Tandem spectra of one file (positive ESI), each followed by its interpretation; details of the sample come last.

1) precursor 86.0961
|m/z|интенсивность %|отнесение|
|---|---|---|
|56.0501|18|C3H6N+ (C2H6 lost)|
|58.0656|30|C3H8N+ (C2H4 lost)|
|71.0733|48||
|86.0967|100|precursor|
Result: Ion formula C5H12N+; adduct and structure open. Class: Organonitrogen compounds. Observed at 1483 s. Collision energy 53.

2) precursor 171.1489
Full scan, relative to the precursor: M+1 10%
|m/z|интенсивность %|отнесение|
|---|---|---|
|55.0547|43|C4H7+ (C5H12N2O lost)|
|62.9603|11||
|67.0544|11|C5H7+ (C4H12N2O lost)|
|72.0446|100|C3H6NO+ (C6H13N lost)|
|89.0714|28|C3H9N2O+ (C6H10 lost)|
|91.9511|11||
|171.1501|24|precursor|
Result: C9H19N2O+; most likely C9H18N2O as [M+H]+. No structure assigned. Observed at 1462 s. Collision energy 53.
Candidates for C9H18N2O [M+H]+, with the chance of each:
- 3-Cyclohexyl-1,1-dimethylurea, CN(C)C(=O)NC1CCCCC1 (0.14)
- N,N,4,4,6-pentamethyl-5,6-dihydro-1,3-oxazin-2-amine, CC1CC(C)(C)N=C(N(C)C)O1 (0.11)
- other (0.75)

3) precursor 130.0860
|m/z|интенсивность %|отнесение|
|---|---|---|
|57.0704|100|C4H9+ (C2H3NO2 lost)|
|57.9407|21||
|74.0967|84|C4H12N+ (C2O2 lost)|
|78.8709|25||
|84.0811|58|C5H10N+ (CH2O2 lost)|
Result: Ion formula C6H12NO2+; adduct and structure open. Observed at 1482 s. Collision energy 53.
Candidates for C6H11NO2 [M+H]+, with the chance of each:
- Pipecolic acid, O=C(O)C1CCCCN1 (0.27)
- NC(CC1CC1)C(=O)O (0.03)
- other (0.70)

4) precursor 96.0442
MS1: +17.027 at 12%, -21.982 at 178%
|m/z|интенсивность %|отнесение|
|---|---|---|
|54.0341|4|C3H4N+ (C2H2O lost)|
|55.0377|8||
|68.0498|11|C4H6N+ (CO lost)|
|79.0420|23|C5H5N+•|
|96.0446|100|precursor|
Result: Ion formula C5H6NO+; adduct and structure open. May be an in-source fragment. Observed at 1466 s. Collision energy 53.

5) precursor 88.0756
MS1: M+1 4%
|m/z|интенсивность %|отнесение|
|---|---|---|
|68.0498|2||
|70.0654|39|C4H8N+ (H2O lost)|
|71.0131|23||
|88.0760|100|precursor|
Result: C4H10NO+; most likely C4H9NO as [M+H]+. No structure assigned. Observed at 1482 s. Collision energy 53.
Candidates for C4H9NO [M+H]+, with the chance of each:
- 2-(1-Aziridinyl)ethanol, OCCN1CC1 (0.17)
- pyrrolidin-3-ol, OC1CCNC1 (0.06)
- Morpholine, C1COCCN1 (0.06)
- 3-aminobutan-2-one, CC(=O)C(C)N (0.04)
- other (0.67)

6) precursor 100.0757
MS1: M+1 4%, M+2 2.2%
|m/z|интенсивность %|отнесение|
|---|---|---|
|58.0292|30|C2H4NO+ (C3H6 lost)|
|59.0326|15||
|60.0448|100|C2H6NO+ (C3H4 lost)|
|60.0560|17||
|61.0290|16||
|61.0401|13||
|66.0417|13||
|74.0117|17||
|91.9512|18||
Result: Ion formula C5H10NO+; adduct and structure open. Observed at 1456 s. Collision energy 53.

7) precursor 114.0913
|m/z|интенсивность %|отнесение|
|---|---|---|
|55.0547|15|C4H7+ (C2H5NO lost)|
|56.0515|10||
|69.0702|12|C5H9+ (CH3NO lost)|
|114.0918|100|precursor|
Result: Ion formula C6H12NO+; adduct and structure open. Observed at 1479 s. Collision energy 53.

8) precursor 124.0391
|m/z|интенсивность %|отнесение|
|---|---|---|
|56.9176|17||
|80.0495|49|C5H6N+ (CO2 lost)|
|96.0448|69|C5H6NO+ (CO lost)|
|121.9643|19||
|124.0398|100|precursor|
Result: C6H6NO2+; most likely C6H5NO2 as [M+H]+. No structure assigned. Observed at 1469 s. Collision energy 53.
Candidates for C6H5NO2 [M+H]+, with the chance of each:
- nicotinic acid, O=C(O)c1cccnc1 (0.48)
- Isonicotinic acid, O=C(O)c1ccncc1 (0.22)
- other (0.30)

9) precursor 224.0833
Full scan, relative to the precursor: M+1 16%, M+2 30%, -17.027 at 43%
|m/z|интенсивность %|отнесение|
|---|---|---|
|55.9348|5||
|56.9427|42||
|67.0548|7|C5H7+ (C7H8ClNO lost)|
|72.9374|52||
|89.0389|11|C7H5+ (C5H10ClNO lost)|
|90.9482|8||
|113.9640|23||
|114.9484|5||
|115.0548|12|C9H7+ (C3H8ClNO lost)|
|116.0626|12|C9H8+•|
|125.0157|100|C7H6Cl+ (C5H9NO lost)|
|128.0620|6||
|129.0704|8|C10H9+ (C2H6ClNO lost)|
|131.9747|13||
|132.9589|5||
|153.0703|6||
|159.9700|9||
|179.0638|11||
|207.0583|16|C12H12ClO+ (NH3 lost)|
|224.0834|8|precursor|
Result: Ion formula C12H15ClNO+; adduct and structure open. Class: Benzene and substituted derivatives. Observed at 1442 s. Collision energy 53.

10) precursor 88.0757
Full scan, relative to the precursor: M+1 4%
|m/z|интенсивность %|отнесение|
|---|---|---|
|54.9240|1||
|68.0499|2||
|70.0655|34|C4H8N+ (H2O lost)|
|71.0131|27||
|88.0760|100|precursor|
Result: C4H10NO+; most likely C4H9NO as [M+H]+. No structure assigned. Observed at 1459 s. Collision energy 53.
Candidates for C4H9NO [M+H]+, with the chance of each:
- 2-(1-Aziridinyl)ethanol, OCCN1CC1 (0.17)
- pyrrolidin-3-ol, OC1CCNC1 (0.06)
- Morpholine, C1COCCN1 (0.06)
- 3-aminobutan-2-one, CC(=O)C(C)N (0.04)
- other (0.67)

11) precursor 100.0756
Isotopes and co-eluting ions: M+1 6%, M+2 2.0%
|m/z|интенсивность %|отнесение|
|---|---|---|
|58.0292|40|C2H4NO+ (C3H6 lost)|
|59.0325|33||
|60.0449|100|C2H6NO+ (C3H4 lost)|
|61.0288|27||
|61.0401|21||
|71.9816|21||
Result: Ion formula C5H10NO+; adduct and structure open. Observed at 1432 s. Collision energy 53.

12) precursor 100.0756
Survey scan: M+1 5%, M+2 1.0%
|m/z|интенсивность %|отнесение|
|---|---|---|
|58.0293|100|C2H4NO+ (C3H6 lost)|
|59.0325|43||
|60.0449|91|C2H6NO+ (C3H4 lost)|
|69.0339|18|C4H5O+ (CH5N lost)|
|70.0371|26||
|86.0260|15||
Result: Ion formula C5H10NO+; adduct and structure open. Observed at 1479 s. Collision energy 53.

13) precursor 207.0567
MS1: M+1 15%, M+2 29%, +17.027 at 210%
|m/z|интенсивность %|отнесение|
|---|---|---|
|89.0389|17|C7H5+ (C5H7ClO lost)|
|95.0492|15|C6H7O+ (C6H5Cl lost)|
|115.0545|21|C9H7+ (C3H5ClO lost)|
|125.0158|100|C7H6Cl+ (C5H6O lost)|
|132.0604|12||
|179.0627|16|C11H12Cl+ (CO lost)|
|207.0577|24|precursor|
Result: Ion formula C12H12ClO+; adduct and structure open. Observed at 1439 s. Collision energy 53.

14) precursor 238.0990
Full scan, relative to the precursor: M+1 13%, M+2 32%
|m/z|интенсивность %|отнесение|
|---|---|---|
|67.0546|4|C5H7+ (C8H10ClNO lost)|
|72.9374|4||
|89.0389|10|C7H5+ (C6H12ClNO lost)|
|99.0002|4|C5H4Cl+ (C8H13NO lost)|
|115.0548|7|C9H7+ (C4H10ClNO lost)|
|116.0626|6||
|125.0158|100|C7H6Cl+ chlorobenzyl|
|128.0625|8||
|129.0703|7|C10H9+ (C3H8ClNO lost)|
|150.9693|2||
|151.0316|3|C9H8Cl+ (C4H9NO lost)|
|152.0269|4|C8H7ClN+ (C5H10O lost)|
|153.0699|3||
|154.0783|2||
|163.0313|7|C10H8Cl+ (C3H9NO lost)|
|165.0107|3|C9H6ClO+ (C4H11N lost)|
|179.0630|9||
|189.0470|2||
|207.0578|6||
|220.0894|10||
|238.1001|23|precursor|
Result: Neutral formula C13H16ClNO ([M+H]+); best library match Ketamine, SMILES c1cccc(C2(NC)CCCCC2=O)c1Cl. Belongs to Benzenoids > Benzene and substituted derivatives. Observed at 1445 s. Collision energy 53.

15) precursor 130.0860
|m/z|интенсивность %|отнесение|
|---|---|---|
|53.0631|20||
|57.0704|100|C4H9+ (C2H3NO2 lost)|
|74.0239|21|C2H4NO2+ (C4H8 lost)|
|74.0919|16||
|74.0966|57|C4H12N+ (C2O2 lost)|
|84.0812|56|C5H10N+ (CH2O2 lost)|
|130.0863|23|precursor|
Result: C6H12NO2+; most likely C6H11NO2 as [M+H]+. No structure assigned. Observed at 1459 s. Collision energy 53.
Candidates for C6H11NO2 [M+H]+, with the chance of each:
- Pipecolic acid, O=C(O)C1CCCCN1 (0.21)
- 2-imino-4-methylpentanoic acid, CC(C)CC(=N)C(=O)O (0.03)
- other (0.76)

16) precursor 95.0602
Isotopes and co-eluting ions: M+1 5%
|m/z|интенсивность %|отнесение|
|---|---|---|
|54.0344|100|C3H4N+ (C2H3N lost)|
|55.0421|4||
|75.0306|3||
|91.9507|4||
|95.0608|7|precursor|
Result: Ion formula C5H7N2+; adduct and structure open. Observed at 1442 s. Collision energy 53.

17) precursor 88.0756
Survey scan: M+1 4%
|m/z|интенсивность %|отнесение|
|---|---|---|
|68.0900|1||
|70.0655|38|C4H8N+ (H2O lost)|
|71.0131|22||
|71.0857|2||
|78.0318|1||
|88.0760|100|precursor|
Result: C4H10NO+; most likely C4H9NO as [M+H]+. No structure assigned. Observed at 1435 s. Collision energy 53.
Candidates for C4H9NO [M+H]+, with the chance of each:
- 2-(1-Aziridinyl)ethanol, OCCN1CC1 (0.17)
- pyrrolidin-3-ol, OC1CCNC1 (0.06)
- 3-aminobutan-2-one, CC(=O)C(C)N (0.05)
- other (0.72)

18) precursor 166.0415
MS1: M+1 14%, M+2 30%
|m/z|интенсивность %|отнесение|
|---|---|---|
|50.0509|6||
|89.0387|38|C7H5+ (C2H4ClN lost)|
|99.0002|10|C5H4Cl+ (C4H5N lost)|
|120.0812|9||
|125.0158|100|C7H6Cl+ (C2H3N lost)|
Result: Ion formula C9H9ClN+; adduct and structure open. Class: Benzene and substituted derivatives. Observed at 1473 s. Collision energy 53.

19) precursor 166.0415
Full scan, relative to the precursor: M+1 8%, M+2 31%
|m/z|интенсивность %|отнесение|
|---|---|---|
|89.0388|26|C7H5+ (C2H4ClN lost)|
|90.0468|17|C7H6+•|
|98.9999|16|C5H4Cl+ (C4H5N lost)|
|120.0812|18||
|125.0157|100|C7H6Cl+ (C2H3N lost)|
Result: Ion formula C9H9ClN+; adduct and structure open. Class: Benzene and substituted derivatives. Observed at 1449 s. Collision energy 53.

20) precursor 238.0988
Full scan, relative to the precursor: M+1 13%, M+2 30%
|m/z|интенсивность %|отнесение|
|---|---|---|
|67.0546|3|C5H7+ (C8H10ClNO lost)|
|70.9581|3||
|72.9374|4||
|89.0388|10|C7H5+ (C6H12ClNO lost)|
|90.0467|2||
|99.0000|5|C5H4Cl+ (C8H13NO lost)|
|115.0544|8|C9H7+ (C4H10ClNO lost)|
|116.0626|7||
|125.0157|100|C7H6Cl+ chlorobenzyl|
|128.0625|11|C10H8+•|
|129.0703|6|C10H9+ (C3H8ClNO lost)|
|150.9692|3||
|151.0319|2|C9H8Cl+ (C4H9NO lost)|
|152.0269|3|C8H7ClN+ (C5H10O lost)|
|153.0701|4||
|154.0782|2||
|163.0312|5|C10H8Cl+ (C3H9NO lost)|
|165.0110|3|C9H6ClO+ (C4H11N lost)|
|179.0627|7||
|207.0578|6||
|220.0890|9||
|238.1000|21|precursor|
Result: [M+H]+, C13H16ClNO, CNC1(c2ccccc2Cl)CCCCC1=O, Ketamine [level 2]. Class: Benzene and substituted derivatives. Observed at 1468 s. Collision energy 53.

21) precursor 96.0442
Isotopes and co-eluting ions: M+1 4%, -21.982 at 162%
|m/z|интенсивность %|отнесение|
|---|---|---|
|68.0499|5|C4H6N+ (CO lost)|
|72.0739|4||
|79.0419|23|C5H5N+•|
|96.0447|100|precursor|
Result: Ion formula C5H6NO+; adduct and structure open. May be an in-source fragment. Observed at 1443 s. Collision energy 53.

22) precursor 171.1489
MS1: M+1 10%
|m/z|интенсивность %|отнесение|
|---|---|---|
|55.0548|57|C4H7+ (C5H12N2O lost)|
|63.0408|12||
|72.0446|100|C3H6NO+ (C6H13N lost)|
|83.0859|16|C6H11+ (C3H8N2O lost)|
|89.0712|22|C3H9N2O+ (C6H10 lost)|
|91.8591|13||
|141.1552|15||
|171.1503|34|precursor|
Result: C9H19N2O+; most likely C9H18N2O as [M+H]+. No structure assigned. Observed at 1439 s. Collision energy 53.
Candidates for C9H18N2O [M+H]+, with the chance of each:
- 3-Cyclohexyl-1,1-dimethylurea, CN(C)C(=O)NC1CCCCC1 (0.39)
- other (0.61)

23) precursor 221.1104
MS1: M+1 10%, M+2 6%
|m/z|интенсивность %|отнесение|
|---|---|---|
|71.9906|25|C2H2NS+ (C10H15N lost)|
|90.0374|57|C3H8NS+ (C9H9N lost)|
|101.0595|23||
|168.9664|25||
|221.1114|100|precursor|
Result: Best structure, with high confidence: Xylazine, Cc1cccc(C)c1NC1=NCCCS1 (C12H16N2S, [M+H]+). Class: Benzene and substituted derivatives. Observed at 1433 s. Collision energy 53.
Candidates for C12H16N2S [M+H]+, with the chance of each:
- Xylazine, Cc1cccc(C)c1NC1=NCCCS1 (0.96)
- other (0.04)

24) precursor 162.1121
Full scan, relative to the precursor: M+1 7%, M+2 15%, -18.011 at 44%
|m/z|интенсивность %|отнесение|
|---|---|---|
|60.0812|52|C3H10N+ (C4H6O3 lost)|
|78.0132|51||
|103.0395|63|C4H7O3+ (C3H9N lost)|
|162.1130|100|precursor|
Result: Ion formula C7H16NO3+; adduct and structure open. Observed at 1459 s. Collision energy 53.

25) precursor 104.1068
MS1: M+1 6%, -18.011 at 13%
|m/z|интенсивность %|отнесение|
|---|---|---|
|58.0656|22|C3H8N+ dimethyliminium|
|59.0734|3||
|60.0813|39|C3H10N+ protonated trimethylamine|
|104.1074|100|precursor|
Result: Best structure, with high confidence: Choline, C[N+](C)(C)CCO (C5H14NO, [M]+). Class: Organonitrogen compounds. Observed at 1439 s. Collision energy 53.
Candidates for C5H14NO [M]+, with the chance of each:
- Choline, C[N+](C)(C)CCO (0.92)
- other (0.08)

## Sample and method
Organism or sample type: Rattus norvegicus
Acquired on: Thermo Q Exactive Orbitrap
Study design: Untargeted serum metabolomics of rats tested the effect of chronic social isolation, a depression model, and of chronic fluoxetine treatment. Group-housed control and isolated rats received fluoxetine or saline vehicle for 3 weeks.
Sample: health: chronic social isolation (depression model); treatment: vehicle (saline); material: serum; time: 3 weeks treatment; group: Chronic social isolation
Dataset: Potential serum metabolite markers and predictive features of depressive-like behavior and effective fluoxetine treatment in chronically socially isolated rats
